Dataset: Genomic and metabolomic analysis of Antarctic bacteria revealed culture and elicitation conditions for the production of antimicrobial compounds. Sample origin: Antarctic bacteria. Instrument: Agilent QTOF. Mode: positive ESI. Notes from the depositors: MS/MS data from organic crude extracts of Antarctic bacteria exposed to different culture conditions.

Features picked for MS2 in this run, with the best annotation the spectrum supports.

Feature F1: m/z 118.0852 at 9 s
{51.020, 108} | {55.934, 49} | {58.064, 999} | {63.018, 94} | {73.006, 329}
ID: The ion is C5H12NO2+.
Peak assignments: 58.064 = C3H8N+ (C2H4O2 lost)

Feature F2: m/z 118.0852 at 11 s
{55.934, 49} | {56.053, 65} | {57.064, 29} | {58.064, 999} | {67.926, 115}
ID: The ion is C5H12NO2+.
Peak assignments: 58.064 = C3H8N+ (C2H4O2 lost)

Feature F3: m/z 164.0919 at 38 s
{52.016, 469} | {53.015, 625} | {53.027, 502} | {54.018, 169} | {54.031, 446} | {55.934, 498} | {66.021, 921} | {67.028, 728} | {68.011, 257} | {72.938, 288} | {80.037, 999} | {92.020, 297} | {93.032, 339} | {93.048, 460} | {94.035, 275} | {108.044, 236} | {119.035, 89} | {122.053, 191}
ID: Likely formula C7H9N5 ([M+H]+, ion C7H10N5+).
Peak assignments: 119.035 = C5H3N4+ (C2H7N lost) | 67.028 = C3H3N2+ (C4H7N3 lost) | 53.015 = C2HN2+ | 52.016 = C3H2N+
Possible structures for C7H9N5 [M+H]+ (probability): 43% 6-dimethylaminopurine, CN(C)c1ncnc2nc[nH]c12 | 8% N,2-dimethyl-[1,2,4]triazolo[4,3-b]pyridazin-3-imine, CN=c1n(C)nc2cccnn12 | 49% none of these
